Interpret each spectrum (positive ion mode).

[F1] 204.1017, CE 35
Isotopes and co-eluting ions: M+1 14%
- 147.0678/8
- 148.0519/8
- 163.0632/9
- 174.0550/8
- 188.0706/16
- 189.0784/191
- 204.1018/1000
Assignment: Ion formula C12H14NO2+; adduct and structure open. Estimated probability 0.98. Retention 82.5 min.
Peaks: 174.0550: C10H8NO2+ (loss of C2H6); 188.0706: C11H10NO2+ (loss of CH4); 189.0784: C11H11NO2+•; 204.1018: precursor

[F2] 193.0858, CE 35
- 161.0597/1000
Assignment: Ion formula C11H13O3+; adduct and structure open. Estimated probability 1.00. Retention 87.3 min.
Structure candidates for C11H12O3 [M+H]+, most likely first: methyl 4-methoxycinnamate, COC(=O)C=Cc1ccc(OC)cc1, p=20%; none of these, p=80%
Peaks: 161.0597: C10H9O2+ (loss of CH4O)

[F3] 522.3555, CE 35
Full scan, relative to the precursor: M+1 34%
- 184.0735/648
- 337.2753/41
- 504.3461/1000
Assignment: Ion formula C26H53NO7P+; adduct and structure open. Class: Glycerophospholipids. Estimated probability 0.92. Retention 89.5 min.
Peaks: 184.0735: C5H15NO4P+; 337.2753: C21H37O3+ (loss of C5H16NO4P); 504.3461: C26H51NO6P+ (loss of H2O)

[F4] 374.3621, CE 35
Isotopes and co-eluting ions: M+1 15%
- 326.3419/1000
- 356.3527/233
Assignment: Ion formula C22H48NO3+; adduct and structure open. Estimated probability 0.95. Retention 79.2 min.
Peaks: 326.3419: C21H44NO+ (loss of CH4O2); 356.3527: C22H46NO2+ (loss of H2O)

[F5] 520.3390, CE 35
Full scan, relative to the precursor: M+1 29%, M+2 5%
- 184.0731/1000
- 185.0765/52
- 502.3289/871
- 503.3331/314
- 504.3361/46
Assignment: Likely formula C26H50NO7P ([M+H]+, ion C26H51NO7P+). Class: Glycerophospholipids. Estimated probability 0.94. Retention 81.8 min.
Peaks: 184.0731: C5H15NO4P+; 502.3289: C26H49NO6P+ (loss of H2O)

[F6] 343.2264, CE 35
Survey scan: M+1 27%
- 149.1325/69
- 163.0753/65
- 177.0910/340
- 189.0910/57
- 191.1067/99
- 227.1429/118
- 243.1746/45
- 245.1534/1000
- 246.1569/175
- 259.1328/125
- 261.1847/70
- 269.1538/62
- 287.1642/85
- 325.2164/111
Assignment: Ion formula C22H31O3+; adduct and structure open. Estimated probability 1.00. Retention 84.7 min.
Peaks: 149.1325: C11H17+ (loss of C11H14O3); 163.0753: C10H11O2+ (loss of C12H20O); 177.0910: C11H13O2+ (loss of C11H18O); 189.0910: C12H13O2+ (loss of C10H18O); 191.1067: C12H15O2+ (loss of C10H16O); 227.1429: C16H19O+ (loss of C6H12O2); 243.1746: C17H23O+ (loss of C5H8O2); 245.1534: C16H21O2+ (loss of C6H10O); 259.1328: C16H19O3+ (loss of C6H12); 261.1847: C17H25O2+ (loss of C5H6O); 269.1538: C18H21O2+ (loss of C4H10O); 287.1642: C18H23O3+ (loss of C4H8); 325.2164: C22H29O2+ (loss of H2O)

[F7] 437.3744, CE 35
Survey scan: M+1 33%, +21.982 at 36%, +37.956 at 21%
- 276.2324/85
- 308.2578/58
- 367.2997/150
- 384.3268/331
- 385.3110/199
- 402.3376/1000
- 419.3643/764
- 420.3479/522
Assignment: Ion formula C26H49N2O3+; adduct and structure open. Estimated probability 0.93. Retention 90.7 min.
Peaks: 276.2324: C18H30NO+ (loss of C8H19NO2); 308.2578: C19H34NO2+ (loss of C7H15NO); 384.3268: C26H42NO+ (loss of 2 H2O + NH3); 402.3376: C26H44NO2+ (loss of H2O + NH3); 419.3643: C26H47N2O2+ (loss of H2O); 420.3479: C26H46NO3+ (loss of NH3)

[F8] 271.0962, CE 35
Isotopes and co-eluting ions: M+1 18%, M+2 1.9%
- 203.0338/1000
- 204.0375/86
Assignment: Ion formula C16H15O4+; adduct and structure open. Class: Coumarins and derivatives. Estimated probability 0.99. Retention 87.3 min.
Structure candidates for C16H14O4 [M+H]+, most likely first: Imperatorin, CC(C)=CCOc1c2occc2cc2ccc(=O)oc12, p=19%; isoimperatorin, CC(C)=CCOc1c2ccoc2cc2oc(=O)ccc12, p=11%; none of these, p=70%
Peaks: 203.0338: C11H7O4+ (loss of C5H8)

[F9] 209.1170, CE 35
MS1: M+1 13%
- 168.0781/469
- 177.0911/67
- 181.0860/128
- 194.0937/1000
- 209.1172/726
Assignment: Ion formula C12H17O3+; adduct and structure open. Class: Phenol ethers. Estimated probability 1.00. Retention 78.1 min.
Peaks: 168.0781: C9H12O3+•; 177.0911: C11H13O2+ (loss of CH4O); 181.0860: C10H13O3+ (loss of C2H4); 194.0937: C11H14O3+•; 209.1172: precursor

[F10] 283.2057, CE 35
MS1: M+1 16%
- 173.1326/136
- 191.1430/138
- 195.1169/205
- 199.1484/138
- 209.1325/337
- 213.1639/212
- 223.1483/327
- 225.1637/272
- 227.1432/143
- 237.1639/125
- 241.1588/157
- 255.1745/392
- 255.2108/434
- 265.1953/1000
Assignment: Ion formula probably C20H27O+. Estimated probability 0.80. Retention 82.3 min.
Peaks: 173.1326: C13H17+ (loss of C7H10O); 191.1430: C13H19O+ (loss of C7H8); 195.1169: C15H15+ (loss of C5H12O); 199.1484: C15H19+ (loss of C5H8O); 209.1325: C16H17+ (loss of C4H10O); 213.1639: C16H21+ (loss of C4H6O); 223.1483: C17H19+ (loss of C3H8O); 225.1637: C17H21+ (loss of C3H6O); 227.1432: C16H19O+ (loss of C4H8); 237.1639: C18H21+ (loss of C2H6O); 241.1588: C17H21O+ (loss of C3H6); 255.1745: C18H23O+ (loss of C2H4); 255.2108: C19H27+ (loss of CO); 265.1953: C20H25+ (loss of H2O)

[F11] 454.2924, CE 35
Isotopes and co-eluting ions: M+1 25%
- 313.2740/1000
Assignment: Ion formula C21H45NO7P+; adduct and structure open. Class: Glycerophospholipids. Estimated probability 0.98. Retention 81.9 min.
Peaks: 313.2740: C19H37O3+ (loss of C2H8NO4P)

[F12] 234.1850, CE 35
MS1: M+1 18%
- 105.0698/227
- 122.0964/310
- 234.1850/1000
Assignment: Ion formula C15H24NO+; adduct and structure open. Estimated probability 0.97. Retention 80.3 min.
Peaks: 105.0698: C8H9+ (loss of C7H15NO); 122.0964: C8H12N+ (loss of C7H12O); 234.1850: precursor

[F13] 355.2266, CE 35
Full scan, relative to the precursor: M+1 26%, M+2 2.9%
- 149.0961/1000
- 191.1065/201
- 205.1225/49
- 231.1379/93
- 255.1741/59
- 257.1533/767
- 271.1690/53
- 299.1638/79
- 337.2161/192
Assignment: Ion formula C23H31O3+; adduct and structure open. Estimated probability 0.99. Retention 83.3 min.
Peaks: 149.0961: C10H13O+; 191.1065: C12H15O2+ (loss of C11H16O); 205.1225: C13H17O2+ (loss of C10H14O); 231.1379: C15H19O2+ (loss of C8H12O); 255.1741: C18H23O+ (loss of C5H8O2); 257.1533: C17H21O2+ (loss of C6H10O); 271.1690: C18H23O2+ (loss of C5H8O); 299.1638: C19H23O3+ (loss of C4H8); 337.2161: C23H29O2+ (loss of H2O)

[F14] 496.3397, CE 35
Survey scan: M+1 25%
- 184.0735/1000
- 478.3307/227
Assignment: Ion formula C24H51NO7P+; adduct and structure open. Estimated probability 0.96. Retention 85.0 min.
Peaks: 184.0735: C5H15NO4P+; 478.3307: C24H49NO6P+ (loss of H2O)

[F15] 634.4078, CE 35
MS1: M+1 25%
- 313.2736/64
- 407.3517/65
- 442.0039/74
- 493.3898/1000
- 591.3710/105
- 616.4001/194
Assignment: Unassigned. Retention 91.4 min.

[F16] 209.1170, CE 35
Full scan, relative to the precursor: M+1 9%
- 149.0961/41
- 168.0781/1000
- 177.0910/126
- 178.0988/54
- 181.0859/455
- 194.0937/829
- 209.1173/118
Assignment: Ion formula C12H17O3+; adduct and structure open. Class: Phenol ethers. Estimated probability 1.00. Retention 79.1 min.
Peaks: 149.0961: C10H13O+ (loss of C2H4O2); 168.0781: C9H12O3+•; 177.0910: C11H13O2+ (loss of CH4O); 181.0859: C10H13O3+ (loss of C2H4); 194.0937: C11H14O3+•; 209.1173: precursor

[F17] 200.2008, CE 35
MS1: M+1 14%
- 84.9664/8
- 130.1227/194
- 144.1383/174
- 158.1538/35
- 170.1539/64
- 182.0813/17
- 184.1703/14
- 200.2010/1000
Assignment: Likely formula C12H25NO ([M+H]+, ion C12H26NO+). Estimated probability 0.96. Retention 81.6 min.
Peaks: 130.1227: C7H16NO+ (loss of C5H10); 144.1383: C8H18NO+ (loss of C4H8); 158.1538: C9H20NO+ (loss of C3H6); 170.1539: C10H20NO+ (loss of C2H6); 184.1703: C11H22NO+ (loss of CH4); 200.2010: precursor

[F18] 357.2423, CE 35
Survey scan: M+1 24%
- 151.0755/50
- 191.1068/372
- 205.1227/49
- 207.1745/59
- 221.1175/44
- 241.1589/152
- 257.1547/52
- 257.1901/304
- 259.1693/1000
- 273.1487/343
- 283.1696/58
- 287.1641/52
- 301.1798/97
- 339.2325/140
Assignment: Ion formula C23H33O3+; adduct and structure open. Estimated probability 1.00. Retention 88.5 min.
Peaks: 151.0755: C9H11O2+; 191.1068: C12H15O2+ (loss of C11H18O); 205.1227: C13H17O2+ (loss of C10H16O); 207.1745: C14H23O+ (loss of C9H10O2); 221.1175: C13H17O3+ (loss of C10H16); 241.1589: C17H21O+ (loss of C6H12O2); 257.1547: C17H21O2+ (loss of C6H12O); 257.1901: C18H25O+ (loss of C5H8O2); 259.1693: C17H23O2+ (loss of C6H10O); 273.1487: C17H21O3+ (loss of C6H12); 283.1696: C19H23O2+ (loss of C4H10O); 287.1641: C18H23O3+ (loss of C5H10); 301.1798: C19H25O3+ (loss of C4H8); 339.2325: C23H31O2+ (loss of H2O)

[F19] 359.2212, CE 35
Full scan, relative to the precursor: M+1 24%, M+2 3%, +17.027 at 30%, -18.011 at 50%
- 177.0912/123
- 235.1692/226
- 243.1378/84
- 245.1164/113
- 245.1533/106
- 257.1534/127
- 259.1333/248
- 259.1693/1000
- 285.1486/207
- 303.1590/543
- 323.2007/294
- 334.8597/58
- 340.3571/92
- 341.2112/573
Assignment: Likely formula C22H30O4 ([M+H]+, ion C22H31O4+). Estimated probability 0.73. Retention 78.8 min.
Structure candidates for C22H30O4 [M+H]+, most likely first: delta(9)-Tetrahydrocannabinolic acid, CCCCCc1cc2c(c(O)c1C(=O)O)C1C=C(C)CCC1C(C)(C)O2, p=13%; none of these, p=87%
Peaks: 177.0912: C11H13O2+ (loss of C11H18O2); 235.1692: C15H23O2+ (loss of C7H8O2); 243.1378: C16H19O2+ (loss of C6H12O2); 245.1164: C15H17O3+ (loss of C7H14O); 245.1533: C16H21O2+ (loss of C6H10O2); 257.1534: C17H21O2+ (loss of C5H10O2); 259.1333: C16H19O3+ (loss of C6H12O); 259.1693: C17H23O2+ (loss of C5H8O2); 285.1486: C18H21O3+ (loss of C4H10O); 303.1590: C18H23O4+ (loss of C4H8); 323.2007: C22H27O2+ (loss of 2 H2O); 341.2112: C22H29O3+ (loss of H2O)

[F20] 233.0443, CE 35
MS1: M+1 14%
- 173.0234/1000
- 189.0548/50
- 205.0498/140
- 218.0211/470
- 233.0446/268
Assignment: Likely formula C12H8O5 ([M+H]+, ion C12H9O5+). Class: Coumarins and derivatives. Estimated probability 0.98. Retention 86.8 min.
Structure candidates for C12H8O5 [M+H]+, most likely first: COc1c2c(cc3ccc(=O)oc13)C1OC1O2, p=16%; 8-Hydroxybergapten, COc1c2ccoc2c(O)c2oc(=O)ccc12, p=8%; 5-Hydroxyxanthotoxin, COc1c2occc2c(O)c2ccc(=O)oc12, p=4%; none of these, p=72%
Peaks: 189.0548: C11H9O3+ (loss of CO2); 205.0498: C11H9O4+ (loss of CO); 218.0211: C11H6O5+•; 233.0446: precursor

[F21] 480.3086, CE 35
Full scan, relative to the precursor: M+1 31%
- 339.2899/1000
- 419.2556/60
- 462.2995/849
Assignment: Fragments are those of a lysophosphatidylethanolamine. Mass fits LPE 18:1, C23H46NO7P, as [M+H]+. Retention 85.7 min.
Peaks: 339.2899: C21H39O3+ (loss of C2H8NO4P); 419.2556: C21H40O6P+ (loss of C2H7NO); 462.2995: C23H45NO6P+ (loss of H2O)

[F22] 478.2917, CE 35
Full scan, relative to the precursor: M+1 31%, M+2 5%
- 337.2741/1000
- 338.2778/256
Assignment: Ion formula C23H45NO7P+; adduct and structure open. Class: Glycerophospholipids. Estimated probability 0.99. Retention 78.3 min.
Peaks: 337.2741: C21H37O3+ (loss of C2H8NO4P)

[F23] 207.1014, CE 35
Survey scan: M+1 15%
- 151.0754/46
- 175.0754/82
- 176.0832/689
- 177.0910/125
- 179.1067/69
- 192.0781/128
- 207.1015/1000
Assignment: Ion formula C12H15O3+; adduct and structure open. Estimated probability 1.00. Retention 86.2 min.
Peaks: 151.0754: C9H11O2+ (loss of C3H4O); 175.0754: C11H11O2+ (loss of CH4O); 176.0832: C11H12O2+•; 177.0910: C11H13O2+ (loss of CH2O); 179.1067: C11H15O2+ (loss of CO); 192.0781: C11H12O3+•; 207.1015: precursor

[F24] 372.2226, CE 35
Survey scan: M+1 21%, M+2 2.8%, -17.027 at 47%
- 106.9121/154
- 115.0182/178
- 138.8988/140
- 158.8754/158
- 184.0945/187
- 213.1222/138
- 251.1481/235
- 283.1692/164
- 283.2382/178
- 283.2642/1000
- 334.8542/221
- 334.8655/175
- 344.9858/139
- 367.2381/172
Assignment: Unknown. Retention 77.4 min.

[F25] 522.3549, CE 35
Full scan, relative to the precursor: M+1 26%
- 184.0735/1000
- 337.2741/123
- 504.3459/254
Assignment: Ion formula C26H53NO7P+; adduct and structure open. Class: Glycerophospholipids. Estimated probability 1.00. Retention 87.9 min.
Peaks: 184.0735: C5H15NO4P+; 337.2741: C21H37O3+ (loss of C5H16NO4P); 504.3459: C26H51NO6P+ (loss of H2O)

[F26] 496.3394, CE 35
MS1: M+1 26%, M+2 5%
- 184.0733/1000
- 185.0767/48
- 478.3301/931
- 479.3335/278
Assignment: Ion formula C24H51NO7P+; adduct and structure open. Class: Glycerophospholipids. Estimated probability 0.99. Retention 86.8 min.
Peaks: 184.0733: C5H15NO4P+; 478.3301: C24H49NO6P+ (loss of H2O)

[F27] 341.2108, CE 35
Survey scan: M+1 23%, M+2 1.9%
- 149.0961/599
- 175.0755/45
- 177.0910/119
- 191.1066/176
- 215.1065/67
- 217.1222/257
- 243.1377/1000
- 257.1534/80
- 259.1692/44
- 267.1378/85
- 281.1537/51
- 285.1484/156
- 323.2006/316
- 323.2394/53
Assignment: Ion formula C22H29O3+; adduct and structure open. Estimated probability 1.00. Retention 78.9 min.
Peaks: 149.0961: C10H13O+ (loss of C12H16O2); 175.0755: C11H11O2+ (loss of C11H18O); 177.0910: C11H13O2+ (loss of C11H16O); 191.1066: C12H15O2+ (loss of C10H14O); 215.1065: C14H15O2+ (loss of C8H14O); 217.1222: C14H17O2+ (loss of C8H12O); 243.1377: C16H19O2+ (loss of C6H10O); 257.1534: C17H21O2+ (loss of C5H8O); 259.1692: C17H23O2+ (loss of C5H6O); 267.1378: C18H19O2+ (loss of C4H10O); 281.1537: C19H21O2+ (loss of C3H8O); 285.1484: C18H21O3+ (loss of C4H8); 323.2006: C22H27O2+ (loss of H2O)

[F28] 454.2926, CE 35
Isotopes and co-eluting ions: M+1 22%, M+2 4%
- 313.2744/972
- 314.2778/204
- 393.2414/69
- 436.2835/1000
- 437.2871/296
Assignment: Lipid: LPE 16:0 (C21H44NO7P, [M+H]+). Retention 83.5 min.
Peaks: 313.2744: C19H37O3+ (loss of C2H8NO4P); 393.2414: C19H38O6P+ (loss of C2H7NO); 436.2835: C21H43NO6P+ (loss of H2O)

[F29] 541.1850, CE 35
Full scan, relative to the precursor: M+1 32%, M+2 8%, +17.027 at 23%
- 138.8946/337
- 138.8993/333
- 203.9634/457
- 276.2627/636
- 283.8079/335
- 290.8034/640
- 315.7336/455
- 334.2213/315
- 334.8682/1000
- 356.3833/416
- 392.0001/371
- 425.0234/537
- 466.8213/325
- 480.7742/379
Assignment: No annotation. Retention 87.7 min.

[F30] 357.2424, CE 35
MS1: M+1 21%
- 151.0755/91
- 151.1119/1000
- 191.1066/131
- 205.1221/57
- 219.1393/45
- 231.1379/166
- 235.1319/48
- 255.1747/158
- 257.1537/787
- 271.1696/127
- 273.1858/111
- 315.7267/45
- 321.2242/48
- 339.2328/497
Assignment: Ion formula C23H33O3+; adduct and structure open. Estimated probability 0.96. Retention 84.4 min.
Peaks: 151.0755: C9H11O2+; 151.1119: C10H15O+; 191.1066: C12H15O2+ (loss of C11H18O); 205.1221: C13H17O2+ (loss of C10H16O); 231.1379: C15H19O2+ (loss of C8H14O); 235.1319: C14H19O3+ (loss of C9H14); 255.1747: C18H23O+ (loss of C5H10O2); 257.1537: C17H21O2+ (loss of C6H12O); 271.1696: C18H23O2+ (loss of C5H10O); 273.1858: C18H25O2+ (loss of C5H8O); 339.2328: C23H31O2+ (loss of H2O)

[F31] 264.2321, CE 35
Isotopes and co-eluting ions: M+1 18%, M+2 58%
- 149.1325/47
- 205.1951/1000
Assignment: Ion formula C17H30NO+; adduct and structure open. Estimated probability 0.90. Retention 92.4 min.
Peaks: 149.1325: C11H17+ (loss of C6H13NO); 205.1951: C15H25+ (loss of C2H5NO)

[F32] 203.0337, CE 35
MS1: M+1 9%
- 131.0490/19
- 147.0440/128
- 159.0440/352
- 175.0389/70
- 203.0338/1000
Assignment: Ion formula C11H7O4+; adduct and structure open. Class: Coumarins and derivatives. Estimated probability 1.00. Retention 87.4 min.
Peaks: 131.0490: C9H7O+ (loss of C2O3); 147.0440: C9H7O2+ (loss of C2O2); 159.0440: C10H7O2+ (loss of CO2); 175.0389: C10H7O3+ (loss of CO); 203.0338: precursor

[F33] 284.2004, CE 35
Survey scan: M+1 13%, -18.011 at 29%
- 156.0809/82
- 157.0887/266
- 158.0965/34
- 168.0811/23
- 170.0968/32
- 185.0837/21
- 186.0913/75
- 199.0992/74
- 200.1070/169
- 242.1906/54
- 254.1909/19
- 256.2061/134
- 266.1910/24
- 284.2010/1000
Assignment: Ion formula C19H26NO+; adduct and structure open. Estimated probability 0.94. Retention 87.6 min.
Peaks: 156.0809: C11H10N+ (loss of C8H16O); 157.0887: C11H11N+•; 158.0965: C11H12N+ (loss of C8H14O); 168.0811: C12H10N+ (loss of C7H16O); 170.0968: C12H12N+ (loss of C7H14O); 186.0913: C12H12NO+ (loss of C7H14); 199.0992: C13H13NO+•; 200.1070: C13H14NO+ (loss of C6H12); 242.1906: C17H24N+ (loss of C2H2O); 254.1909: C18H24N+ (loss of CH2O); 256.2061: C18H26N+ (loss of CO); 266.1910: C19H24N+ (loss of H2O); 284.2010: precursor

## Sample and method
Listed for the study as a whole: Petroselinum crispum, blank sample
Instrument: LTQ-FT (Thermo Fisher Scientific)
Sample metadata: treatment: greenhouse grown; tissue: shoot; cultivar: Paramount
Data set: LC-MS analysis of parsley
Repository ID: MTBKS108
